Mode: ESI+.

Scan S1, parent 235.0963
69.070 (15) C5H9+ loss of C8H6O4, 149.023 (100) C8H5O3+ loss of C5H10O, 167.034 (5) C8H7O4+ loss of C5H8, 235.096 (16) C13H15O4+ (precursor)
Interpretation: Composition C13H15O4+; not identified further. Estimated probability 0.99. Retention 701 s.
Possible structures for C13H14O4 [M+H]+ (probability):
  O=C1OCCCCCOC(=O)c2ccccc21 (9%)
  4,4-dimethyl-3,5-dihydro-2,6-benzodioxonine-1,7-dione, CC1(C)COC(=O)c2ccccc2C(=O)OC1 (5%)
  CC1(C)COC(=O)c2cccc(c2)C(=O)OC1 (4%)
  not listed (82%)

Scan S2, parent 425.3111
57.033 (5) C3H5O+, 59.049 (100) C3H7O+, 60.052 (5), 99.080 (3), 101.096 (2), 115.075 (6) C6H11O2+, 117.091 (35) C6H13O2+, 149.024 (3), 175.133 (3) C9H19O3+, 193.049 (4), 388.204 (17), 389.207 (14), 390.202 (17), 393.219 (3)
Interpretation: C21H44O8, [M+H]+: PPG (7) or an isomer (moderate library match). CC(O)COC(C)COC(C)COC(C)COC(C)COC(C)COC(C)CO. Belongs to Organooxygen compounds. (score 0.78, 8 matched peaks). Retention 693 s.

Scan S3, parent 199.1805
72.044 (3), 74.096 (100) C4H12N+ loss of C7H11NO, 83.085 (6) C6H11+ loss of C5H12N2O, 100.075 (56) C5H10NO+ loss of C6H13N, 117.102 (6) C5H13N2O+ loss of C6H10, 199.181 (92) C11H23N2O+ (precursor)
Interpretation: Ion C11H23N2O+, likely [M+H]+ of C11H22N2O; structure open. Likely class: Organic carbonic acids and derivatives. Estimated probability 0.96. Retention 698 s.
Possible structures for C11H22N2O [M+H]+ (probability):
  3-cyclohexyl-1,1-diethylurea, CCN(CC)C(=O)NC1CCCCC1 (20%)
  not listed (80%)

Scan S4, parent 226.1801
81.070 (24) C6H9+ loss of C7H15NO2, 83.085 (26) C6H11+ loss of C7H13NO2, 93.070 (9) C7H9+ loss of C6H15NO2, 95.085 (25) C7H11+ loss of C6H13NO2, 97.065 (9) C6H9O+ loss of C7H15NO, 97.101 (21) C7H13+ loss of C6H11NO2, 100.076 (9) C5H10NO+ loss of C8H14O, 107.085 (19) C8H11+ loss of C5H13NO2, 110.096 (6) C7H12N+ loss of C6H12O2, 111.080 (11) C7H11O+ loss of C6H13NO, 114.091 (10) C6H12NO+ loss of C7H12O, 121.101 (21) C9H13+ loss of C4H11NO2, 124.112 (12) C8H14N+ loss of C5H10O2, 128.107 (6) C7H14NO+ loss of C6H10O, 138.128 (8) C9H16N+ loss of C4H8O2, 163.148 (59) C12H19+ loss of CH5NO2, 173.133 (15) C13H17+ loss of 2 H2O + NH3, 180.175 (100) C12H22N+ loss of CH2O2, 181.159 (23) C12H21O+ loss of CH3NO, 198.185 (20), 208.170 (11) C13H22NO+ loss of H2O, 226.180 (81) C13H24NO2+ (precursor)
Interpretation: Level 3: related to the [M+H-H2O]+ ion of Brassylic acid, O=C(O)CCCCCCCCCCCC(=O)O, with +HN -O (-0.9840 Da). That gives C13H24NO2+. The link is tentative. Retention 709 s.

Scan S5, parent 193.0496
149.023 (80) C8H5O3+ loss of C2H4O, 193.050 (100) C10H9O4+ (precursor)
Interpretation: Composition C10H9O4+; not identified further. Possibly formed in the source. Estimated probability 0.98. Retention 694 s.

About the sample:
Source given for the study: environmental samples
MS platform: Q Exactive
Preparation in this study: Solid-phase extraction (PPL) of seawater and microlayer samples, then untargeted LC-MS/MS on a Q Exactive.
Material: dissolved organic matter
Extract: solid-phase extraction (PPL)
Setting: seaspray mesocosm
Study: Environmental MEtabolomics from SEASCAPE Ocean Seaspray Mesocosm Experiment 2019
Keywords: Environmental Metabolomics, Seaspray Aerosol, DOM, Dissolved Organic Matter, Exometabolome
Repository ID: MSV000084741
